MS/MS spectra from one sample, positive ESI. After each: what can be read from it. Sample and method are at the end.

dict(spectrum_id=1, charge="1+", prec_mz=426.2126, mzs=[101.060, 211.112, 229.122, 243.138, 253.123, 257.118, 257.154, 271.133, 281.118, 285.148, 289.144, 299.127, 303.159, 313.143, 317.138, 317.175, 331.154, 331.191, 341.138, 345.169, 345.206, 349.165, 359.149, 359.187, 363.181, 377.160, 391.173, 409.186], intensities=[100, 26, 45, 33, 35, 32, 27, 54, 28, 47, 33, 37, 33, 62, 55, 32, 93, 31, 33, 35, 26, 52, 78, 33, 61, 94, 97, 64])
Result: C21H32NO8+; most likely C21H28O8 as [M+NH4]+. No structure assigned. Retention 8.0 min.
Assigned peaks: 409.186 C21H29O8+ loss of NH3 | 377.160 C20H25O7+ loss of CH7NO | 363.181 C20H27O6+ loss of CH5NO2 | 359.149 C20H23O6+ loss of CH9NO2 | 349.165 C19H25O6+ loss of C2H7NO2 | 345.169 C20H25O5+ loss of CH7NO3 | 341.138 C20H21O5+ loss of CH11NO3 | 331.191 C20H27O4+ loss of CH5NO4 | 331.154 C19H23O5+ loss of C2H9NO3 | 317.175 C19H25O4+ | 317.138 C18H21O5+ | 313.143 C19H21O4+ | 303.159 C18H23O4+ | 299.127 C18H19O4+ | 289.144 C17H21O4+ | 285.148 C18H21O3+ | 281.118 C18H17O3+ | 257.154 C17H21O2+ | 243.138 C16H19O2+ | 229.122 C15H17O2+ | 211.112 C15H15O+ | 101.060 C5H9O2+

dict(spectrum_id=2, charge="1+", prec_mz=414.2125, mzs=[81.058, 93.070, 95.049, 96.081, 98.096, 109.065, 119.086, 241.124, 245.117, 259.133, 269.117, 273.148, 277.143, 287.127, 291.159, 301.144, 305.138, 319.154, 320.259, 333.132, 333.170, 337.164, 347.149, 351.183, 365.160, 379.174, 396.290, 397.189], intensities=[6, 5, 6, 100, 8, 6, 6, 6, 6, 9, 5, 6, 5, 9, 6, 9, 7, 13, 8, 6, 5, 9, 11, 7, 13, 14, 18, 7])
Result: Composition C20H32NO8+; not identified further. Retention 8.0 min.
Assigned peaks: 379.174 C20H27O7+ loss of H2O + NH3 | 365.160 C19H25O7+ loss of CH7NO | 347.149 C19H23O6+ loss of CH9NO2 | 337.164 C18H25O6+ loss of C2H7NO2 | 333.170 C19H25O5+ loss of CH7NO3 | 333.132 C18H21O6+ loss of C2H11NO2 | 319.154 C18H23O5+ loss of C2H9NO3 | 305.138 C17H21O5+ | 301.144 C18H21O4+ | 291.159 C17H23O4+ | 287.127 C17H19O4+ | 277.143 C16H21O4+ | 273.148 C17H21O3+ | 269.117 C17H17O3+ | 119.086 C9H11+ | 109.065 C7H9O+ | 95.049 C6H7O+ | 93.070 C7H9+

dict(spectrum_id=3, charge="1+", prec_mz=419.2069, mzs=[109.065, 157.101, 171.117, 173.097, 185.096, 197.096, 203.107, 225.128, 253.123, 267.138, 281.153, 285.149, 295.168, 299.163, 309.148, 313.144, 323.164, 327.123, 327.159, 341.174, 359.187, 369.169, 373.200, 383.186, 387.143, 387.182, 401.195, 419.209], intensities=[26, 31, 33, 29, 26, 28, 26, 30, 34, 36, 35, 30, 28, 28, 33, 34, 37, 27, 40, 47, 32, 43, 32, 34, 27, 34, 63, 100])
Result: Composition C23H31O7+; not identified further. Retention 8.0 min.
Assigned peaks: 419.209 precursor | 401.195 C23H29O6+ loss of H2O | 387.182 C22H27O6+ loss of CH4O | 383.186 C23H27O5+ loss of 2 H2O | 373.200 C22H29O5+ loss of CH2O2 | 369.169 C22H25O5+ loss of CH6O2 | 359.187 C21H27O5+ loss of C2H4O2 | 341.174 C21H25O4+ loss of C2H6O3 | 327.159 C20H23O4+ loss of C3H8O3 | 323.164 C21H23O3+ loss of C2H8O4 | 313.144 C19H21O4+ | 309.148 C20H21O3+ | 299.163 C19H23O3+ | 295.168 C20H23O2+ | 285.149 C18H21O3+ | 281.153 C19H21O2+ | 267.138 C18H19O2+ | 253.123 C17H17O2+ | 225.128 C16H17O+ | 203.107 C13H15O2+ | 197.096 C14H13O+ | 185.096 C13H13O+ | 173.097 C12H13O+ | 171.117 C13H15+ | 157.101 C12H13+ | 109.065 C7H9O+

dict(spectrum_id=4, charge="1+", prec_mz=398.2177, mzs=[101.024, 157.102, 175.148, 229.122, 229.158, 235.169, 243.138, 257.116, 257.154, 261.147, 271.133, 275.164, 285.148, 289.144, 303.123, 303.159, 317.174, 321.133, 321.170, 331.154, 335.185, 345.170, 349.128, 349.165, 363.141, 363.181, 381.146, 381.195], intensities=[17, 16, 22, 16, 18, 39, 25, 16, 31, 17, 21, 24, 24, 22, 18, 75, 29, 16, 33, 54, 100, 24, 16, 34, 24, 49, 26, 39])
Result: C20H32NO7+; most likely C20H28O7 as [M+NH4]+. No structure assigned. Retention 8.0 min.
Assigned peaks: 363.181 C20H27O6+ loss of H2O + NH3 | 349.165 C19H25O6+ loss of CH7NO | 345.170 C20H25O5+ loss of 2 H2O + NH3 | 335.185 C19H27O5+ loss of CH5NO2 | 331.154 C19H23O5+ loss of CH9NO2 | 321.170 C18H25O5+ loss of C2H7NO2 | 321.133 C17H21O6+ loss of C3H11NO | 317.174 C19H25O4+ loss of CH7NO3 | 303.159 C18H23O4+ loss of C2H9NO3 | 303.123 C17H19O5+ loss of C3H13NO2 | 289.144 C17H21O4+ | 285.148 C18H21O3+ | 275.164 C17H23O3+ | 271.133 C17H19O3+ | 257.154 C17H21O2+ | 235.169 C15H23O2+ | 229.158 C16H21O+ | 175.148 C13H19+ | 157.102 C12H13+ | 101.024 C4H5O3+

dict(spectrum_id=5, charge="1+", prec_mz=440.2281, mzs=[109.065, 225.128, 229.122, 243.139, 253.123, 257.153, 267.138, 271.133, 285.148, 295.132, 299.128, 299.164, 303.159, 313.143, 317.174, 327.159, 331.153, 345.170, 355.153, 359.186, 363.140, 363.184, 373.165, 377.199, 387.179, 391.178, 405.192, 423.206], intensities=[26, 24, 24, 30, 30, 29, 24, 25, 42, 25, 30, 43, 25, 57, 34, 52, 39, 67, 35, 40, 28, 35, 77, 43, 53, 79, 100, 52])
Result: C22H34NO8+; most likely C22H30O8 as [M+NH4]+. No structure assigned. Retention 8.0 min.
Assigned peaks: 405.192 C22H29O7+ loss of H2O + NH3 | 387.179 C22H27O6+ loss of 2 H2O + NH3 | 373.165 C21H25O6+ loss of CH9NO2 | 359.186 C21H27O5+ loss of CH7NO3 | 355.153 C21H23O5+ loss of CH11NO3 | 345.170 C20H25O5+ loss of C2H9NO3 | 331.153 C19H23O5+ | 327.159 C20H23O4+ | 317.174 C19H25O4+ | 313.143 C19H21O4+ | 303.159 C18H23O4+ | 299.164 C19H23O3+ | 295.132 C19H19O3+ | 257.153 C17H21O2+ | 243.139 C16H19O2+ | 229.122 C15H17O2+ | 225.128 C16H17O+ | 109.065 C7H9O+

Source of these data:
Source given for the study: environmental samples
MS platform: Q Exactive
Sample: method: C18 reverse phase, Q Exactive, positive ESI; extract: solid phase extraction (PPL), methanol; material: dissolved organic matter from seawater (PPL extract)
Title: Lab ETNP 2017 and 2018
